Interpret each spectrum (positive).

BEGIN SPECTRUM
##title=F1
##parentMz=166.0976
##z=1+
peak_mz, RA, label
166.098, 43, C8H12N3O+ (precursor)
148.087, 4, C8H10N3+
142.967, 4, 
125.083, 9, 
125.071, 7, C6H9N2O+
124.087, 100, C6H10N3+
120.081, 14, 
107.061, 7, C6H7N2+
84.045, 7, C4H6NO+
83.061, 8, C4H7N2+
END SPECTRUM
C8H12N3O+; most likely C8H11N3O as [M+H]+. No structure assigned. Estimated probability 0.87. Retention 306 s.
Candidates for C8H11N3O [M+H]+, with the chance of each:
  N-(2,5-dimethylpyrimidin-4-yl)acetamide, CC(=O)Nc1nc(C)ncc1C (in silico) (0.09)
  CC(=O)Nc1cnc(C)nc1C (in silico) (0.04)
  CC(=O)Nc1nc(C)cnc1C (in silico) (0.04)
  other (0.83)

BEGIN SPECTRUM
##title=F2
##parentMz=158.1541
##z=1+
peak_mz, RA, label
158.155, 100, C9H20NO+ (precursor)
131.061, 1, 
130.123, 2, C7H16NO+
130.066, 2, 
112.113, 28, C7H14N+
112.076, 4, 
102.092, 34, C5H12NO+
102.056, 6, 
87.056, 16, 
86.097, 19, C5H12N+
84.045, 2, 
70.066, 4, C4H8N+
69.071, 6, C5H9+
60.045, 2, C2H6NO+
59.061, 3, 
58.066, 3, C3H8N+
57.071, 15, C4H9+
56.050, 11, C3H6N+
END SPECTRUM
C9H20NO+; most likely C9H19NO as [M+H]+. No structure assigned. Estimated probability 0.92. Retention 310 s.

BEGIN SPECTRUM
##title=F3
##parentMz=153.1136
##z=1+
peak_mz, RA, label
153.114, 71, C7H13N4+ (precursor)
136.087, 34, C7H10N3+
112.088, 100, C5H10N3+
112.018, 39, 
111.092, 32, C6H11N2+
111.080, 27, 
110.072, 49, C5H8N3+
98.008, 18, 
97.065, 15, 
95.061, 27, C5H7N2+
93.071, 19, 
89.003, 31, 
85.077, 25, C4H9N2+
83.050, 72, 
79.055, 17, 
70.066, 29, C4H8N+
68.050, 14, C4H6N+
55.055, 15, C4H7+
END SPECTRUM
Composition C7H13N4+; not identified further. Estimated probability 0.94. Retention 305 s.

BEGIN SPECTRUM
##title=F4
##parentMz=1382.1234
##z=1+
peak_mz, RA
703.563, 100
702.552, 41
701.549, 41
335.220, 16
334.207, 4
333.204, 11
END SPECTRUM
Unassigned. Retention 311 s.

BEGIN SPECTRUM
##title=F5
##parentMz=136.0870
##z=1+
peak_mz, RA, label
136.087, 100, C7H10N3+ (precursor)
119.061, 3, C7H7N2+
119.036, 3, 
109.077, 39, C6H9N2+
109.011, 2, 
108.081, 3, 
108.056, 3, C5H6N3+
107.061, 2, C6H7N2+
96.069, 22, 
95.061, 26, C5H7N2+
94.066, 2, C6H8N+
93.058, 2, 
93.045, 3, C5H5N2+
91.055, 7, 
83.061, 2, C4H7N2+
81.045, 3, C4H5N2+
68.050, 13, C4H6N+
54.035, 5, C3H4N+
END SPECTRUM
Composition C7H10N3+; not identified further. Estimated probability 1.00. Retention 303 s.

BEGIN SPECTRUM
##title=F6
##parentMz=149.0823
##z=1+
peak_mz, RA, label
149.082, 90, C7H9N4+ (precursor)
140.082, 7, 
122.072, 30, C6H8N3+
108.069, 31, C6H8N2+•
108.057, 14, C5H6N3+
107.061, 11, C6H7N2+
106.041, 5, C5H4N3+
81.046, 8, C4H5N2+
68.050, 6, C4H6N+
67.030, 100, C3H3N2+
END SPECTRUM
Composition C7H9N4+; not identified further. Estimated probability 1.00. Retention 307 s.

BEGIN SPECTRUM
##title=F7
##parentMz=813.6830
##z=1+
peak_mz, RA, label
184.074, 100, C5H15NO4P+
125.000, 19, C2H6O4P+
86.097, 25, C5H12N+
60.082, 5, C3H10N+
END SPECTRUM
sphingomyelin; SM 42:2;O2; C47H93N2O6P; [M+H]+. Retention 297 s.

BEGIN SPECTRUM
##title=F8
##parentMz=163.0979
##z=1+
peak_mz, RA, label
163.098, 100, C8H11N4+ (precursor)
140.082, 23, 
136.087, 30, C7H10N3+
123.080, 60, C6H9N3+•
122.072, 98, C6H8N3+
95.061, 16, C5H7N2+
82.053, 83, 
81.046, 73, C4H5N2+
54.035, 100, C3H4N+
END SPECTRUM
Composition C8H11N4+; not identified further. Estimated probability 1.00. Retention 311 s.

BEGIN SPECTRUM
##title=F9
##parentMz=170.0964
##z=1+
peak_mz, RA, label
170.097, 100, C12H12N+ (precursor)
153.071, 1, C12H9+
128.144, 1, 
124.087, 3, 
98.072, 2, 
93.058, 21, C6H7N+•
92.050, 15, C6H6N+
83.061, 1, 
81.045, 1, 
59.061, 1, 
56.050, 1, C3H6N+
END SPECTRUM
Composition C12H12N+; not identified further. Likely class: Benzene and substituted derivatives. Estimated probability 1.00. Retention 297 s.

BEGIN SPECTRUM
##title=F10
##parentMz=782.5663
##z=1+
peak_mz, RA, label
782.569, 48, C42H82NNaO8P+ (precursor)
723.492, 44, 
599.501, 46, 
577.520, 14, 
184.074, 62, 
146.982, 100, C2H5NaO4P+
125.000, 10, 
97.102, 9, C7H13+
95.086, 25, C7H11+
86.097, 100, C5H12N+
83.086, 14, C6H11+
81.071, 32, C6H9+
71.086, 17, C5H11+
71.074, 17, 
69.071, 18, C5H9+
67.055, 23, C5H7+
57.071, 27, C4H9+
55.055, 11, C4H7+
END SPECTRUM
Best ion formula, uncertain: C42H82NNaO8P+. Likely class: Glycerophospholipids. Estimated probability 0.64. Retention 309 s.

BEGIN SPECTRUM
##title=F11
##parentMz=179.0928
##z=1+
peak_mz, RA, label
179.093, 26, C8H11N4O+ (precursor)
138.066, 4, C6H8N3O+
137.083, 100, C6H9N4+
125.016, 13, 
120.056, 7, C6H6N3+
110.072, 8, C5H8N3+
97.040, 16, C4H5N2O+
96.056, 6, C4H6N3+
95.061, 31, C5H7N2+
69.046, 6, C3H5N2+
68.050, 11, C4H6N+
56.014, 25, C2H2NO+
END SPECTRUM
Composition C8H11N4O+; not identified further. Likely class: Azoles. Estimated probability 1.00. Retention 296 s.

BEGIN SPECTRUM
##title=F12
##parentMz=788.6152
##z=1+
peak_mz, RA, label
184.074, 100, C5H15NO4P+
125.000, 21, C2H6O4P+
86.097, 32, C5H12N+
60.082, 6, C3H10N+
END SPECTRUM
phosphatidylcholine; PC 36:1; C44H86NO8P; [M+H]+. Retention 307 s.

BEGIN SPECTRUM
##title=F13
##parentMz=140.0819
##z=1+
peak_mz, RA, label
140.082, 44, C6H10N3O+ (precursor)
122.072, 48, C6H8N3+
116.973, 8, 
99.056, 22, C4H7N2O+
98.072, 100, C4H8N3+
71.061, 7, C3H7N2+
58.030, 27, C2H4NO+
57.046, 13, C2H5N2+
END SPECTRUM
Composition C6H10N3O+; not identified further. Estimated probability 0.99. Retention 312 s.

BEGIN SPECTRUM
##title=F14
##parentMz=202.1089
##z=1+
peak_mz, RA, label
202.110, 53, C10H12N5+ (precursor)
179.094, 15, 
175.098, 7, C9H11N4+
162.091, 8, 
161.083, 100, C8H9N4+
134.072, 4, C7H8N3+
121.064, 6, 
120.056, 25, C6H6N3+
119.060, 4, C7H7N2+
93.045, 11, C5H5N2+
79.030, 10, C4H3N2+
68.050, 4, C4H6N+
END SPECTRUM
Composition C10H12N5+; not identified further. Estimated probability 0.99. Retention 305 s.

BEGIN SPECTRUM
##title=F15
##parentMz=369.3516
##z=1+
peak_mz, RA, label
369.352, 100, C27H45+ (precursor)
175.149, 12, C13H19+
161.133, 27, C12H17+
149.133, 11, C11H17+
147.117, 36, C11H15+
135.117, 24, C10H15+
133.102, 12, C10H13+
121.102, 9, C9H13+
119.086, 15, C9H11+
109.102, 27, C8H13+
107.086, 14, C8H11+
105.071, 18, C8H9+
95.086, 33, C7H11+
93.071, 14, C7H9+
83.086, 14, C6H11+
81.071, 35, C6H9+
69.071, 14, C5H9+
67.055, 17, C5H7+
END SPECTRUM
Composition C27H45+; not identified further. Likely class: Steroids and steroid derivatives. May be an in-source fragment. Estimated probability 1.00. Retention 309 s.

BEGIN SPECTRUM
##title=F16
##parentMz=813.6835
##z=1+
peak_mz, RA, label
184.074, 100, C5H15NO4P+
125.000, 18, C2H6O4P+
86.097, 25, C5H12N+
60.082, 5, C3H10N+
END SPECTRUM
[M+H]+ of SM 42:2;O2, C47H93N2O6P (rule-based lipid annotation). Retention 308 s.

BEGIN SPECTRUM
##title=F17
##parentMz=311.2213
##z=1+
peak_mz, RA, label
293.212, 100, C18H29O3+
275.200, 8, 
121.065, 5, C8H9O+
99.081, 4, C6H11O+
97.102, 6, C7H13+
95.086, 5, C7H11+
83.086, 6, C6H11+
81.071, 8, C6H9+
79.055, 5, C6H7+
71.086, 12, C5H11+
69.071, 5, C5H9+
67.055, 8, C5H7+
55.055, 11, C4H7+
END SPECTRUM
Composition C18H31O4+; not identified further. Estimated probability 1.00. Retention 310 s.

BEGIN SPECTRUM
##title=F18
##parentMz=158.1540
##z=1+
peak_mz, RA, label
158.154, 100, C9H20NO+ (precursor)
112.113, 23, C7H14N+
112.076, 2, 
102.092, 38, C5H12NO+
102.055, 5, 
100.076, 2, C5H10NO+
87.056, 8, 
86.097, 17, C5H12N+
84.045, 2, 
70.066, 3, C4H8N+
69.071, 4, C5H9+
58.066, 2, C3H8N+
57.071, 12, C4H9+
56.050, 6, C3H6N+
END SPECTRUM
C9H20NO+; most likely C9H19NO as [M+H]+. No structure assigned. Estimated probability 0.92. Retention 299 s.

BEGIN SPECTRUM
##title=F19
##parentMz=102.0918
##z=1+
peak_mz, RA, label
102.092, 100, C5H12NO+ (precursor)
87.069, 3, 
85.029, 10, 
84.082, 1, C5H10N+
84.045, 2, 
74.097, 10, C4H12N+
74.061, 32, C3H8NO+
72.082, 3, C4H10N+
60.065, 3, 
60.045, 5, C2H6NO+
59.074, 2, 
59.061, 3, 
58.066, 8, C3H8N+
57.071, 2, C4H9+
57.034, 1, C3H5O+
56.050, 11, C3H6N+
END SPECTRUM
Composition C5H12NO+; not identified further. Likely class: Carboxylic acids and derivatives. Estimated probability 1.00. Retention 313 s.

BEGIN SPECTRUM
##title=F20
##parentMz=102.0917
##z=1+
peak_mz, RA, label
102.092, 100, C5H12NO+ (precursor)
87.068, 2, 
85.029, 8, 
84.045, 2, 
74.097, 8, C4H12N+
74.061, 32, C3H8NO+
72.082, 3, C4H10N+
60.065, 3, 
60.045, 5, C2H6NO+
59.074, 1, 
59.061, 3, 
58.066, 6, C3H8N+
57.071, 1, C4H9+
56.050, 10, C3H6N+
END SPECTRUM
Composition C5H12NO+; not identified further. Likely class: Carboxylic acids and derivatives. Estimated probability 1.00. Retention 302 s.

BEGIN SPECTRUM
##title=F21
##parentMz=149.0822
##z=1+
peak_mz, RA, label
149.082, 100, C7H9N4+ (precursor)
140.082, 7, 
122.072, 22, C6H8N3+
121.029, 3, 
108.069, 25, C6H8N2+•
108.057, 11, C5H6N3+
107.061, 10, C6H7N2+
106.040, 5, C5H4N3+
81.046, 8, C4H5N2+
68.050, 6, C4H6N+
67.030, 73, C3H3N2+
END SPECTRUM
Composition C7H9N4+; not identified further. Estimated probability 1.00. Retention 296 s.

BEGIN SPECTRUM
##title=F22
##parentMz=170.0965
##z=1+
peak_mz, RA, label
170.097, 100, C12H12N+ (precursor)
153.071, 1, C12H9+
133.076, 1, 
124.088, 4, 
98.072, 3, 
93.058, 24, C6H7N+•
92.050, 16, C6H6N+
83.061, 2, 
65.039, 1, C5H5+
59.061, 2, 
END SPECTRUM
Composition C12H12N+; not identified further. Likely class: Benzene and substituted derivatives. Estimated probability 1.00. Retention 308 s.

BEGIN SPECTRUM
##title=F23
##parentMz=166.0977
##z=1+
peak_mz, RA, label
166.098, 42, C8H12N3O+ (precursor)
148.087, 4, C8H10N3+
142.967, 4, 
125.083, 7, 
125.071, 6, C6H9N2O+
124.087, 100, C6H10N3+
120.081, 14, 
107.061, 6, C6H7N2+
84.045, 7, C4H6NO+
83.061, 8, C4H7N2+
END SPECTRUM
C8H12N3O+; most likely C8H11N3O as [M+H]+. No structure assigned. Estimated probability 0.85. Retention 295 s.

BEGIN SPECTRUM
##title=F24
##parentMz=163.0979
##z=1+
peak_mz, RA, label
163.098, 100, C8H11N4+ (precursor)
140.082, 24, 
136.087, 28, C7H10N3+
123.080, 65, C6H9N3+•
122.072, 97, C6H8N3+
121.076, 4, C7H9N2+
95.061, 12, C5H7N2+
82.053, 80, 
81.046, 64, C4H5N2+
54.035, 74, C3H4N+
END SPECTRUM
Composition C8H11N4+; not identified further. Estimated probability 1.00. Retention 301 s.

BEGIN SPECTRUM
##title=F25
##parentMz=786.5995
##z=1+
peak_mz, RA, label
184.074, 100, C5H15NO4P+
125.000, 22, C2H6O4P+
86.097, 33, C5H12N+
60.082, 7, C3H10N+
END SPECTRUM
Fragments are those of a phosphatidylcholine. Mass fits PC 36:2, C44H84NO8P, as [M+H]+. Retention 297 s.

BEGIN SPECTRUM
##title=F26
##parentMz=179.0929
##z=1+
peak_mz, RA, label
179.093, 34, C8H11N4O+ (precursor)
161.083, 5, C8H9N4+
138.067, 5, C6H8N3O+
137.083, 100, C6H9N4+
125.016, 16, 
120.056, 9, C6H6N3+
110.072, 9, C5H8N3+
97.040, 21, C4H5N2O+
96.056, 7, C4H6N3+
95.061, 32, C5H7N2+
83.061, 4, C4H7N2+
69.046, 6, C3H5N2+
68.050, 12, C4H6N+
67.055, 4, C5H7+
56.014, 36, C2H2NO+
END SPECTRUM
Composition C8H11N4O+; not identified further. Likely class: Azoles. Estimated probability 1.00. Retention 307 s.

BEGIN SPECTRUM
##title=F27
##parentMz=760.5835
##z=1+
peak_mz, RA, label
184.074, 100, C5H15NO4P+
125.000, 19, C2H6O4P+
86.097, 26, C5H12N+
60.082, 5, C3H10N+
END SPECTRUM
Fragments are those of a phosphatidylcholine. Mass fits PC 34:1, C42H82NO8P, as [M+H]+. Retention 304 s.

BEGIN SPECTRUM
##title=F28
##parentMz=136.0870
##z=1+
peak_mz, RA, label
136.087, 100, C7H10N3+ (precursor)
121.090, 2, 
119.061, 4, C7H7N2+
119.036, 2, 
109.077, 35, C6H9N2+
109.011, 2, 
108.081, 2, 
108.056, 3, C5H6N3+
107.061, 2, C6H7N2+
96.069, 24, 
95.061, 26, C5H7N2+
94.066, 2, C6H8N+
93.058, 2, 
93.045, 3, C5H5N2+
91.055, 5, 
81.046, 2, C4H5N2+
68.050, 13, C4H6N+
54.035, 6, C3H4N+
END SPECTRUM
Composition C7H10N3+; not identified further. Estimated probability 1.00. Retention 314 s.

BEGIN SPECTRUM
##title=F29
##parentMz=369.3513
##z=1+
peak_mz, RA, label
369.352, 100, C27H45+ (precursor)
161.133, 32, C12H17+
149.133, 11, C11H17+
147.117, 42, C11H15+
135.117, 23, C10H15+
133.102, 14, C10H13+
123.117, 11, C9H15+
121.102, 11, C9H13+
119.086, 15, C9H11+
109.102, 28, C8H13+
107.086, 17, C8H11+
105.071, 18, C8H9+
95.086, 39, C7H11+
93.071, 17, C7H9+
83.086, 14, C6H11+
81.071, 38, C6H9+
69.071, 15, C5H9+
67.055, 19, C5H7+
END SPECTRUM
Composition C27H45+; not identified further. Likely class: Steroids and steroid derivatives. Estimated probability 1.00. Retention 298 s.

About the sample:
Sample origin: Mus musculus
Instrument: Q Exactive Plus
Treatment: uninfected control
Method: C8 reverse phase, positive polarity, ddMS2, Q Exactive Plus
Latitude and longitude as deposited: 35.19 N, 97.44 W
Health: healthy
Extract: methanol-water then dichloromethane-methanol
Material: plasma
Dataset: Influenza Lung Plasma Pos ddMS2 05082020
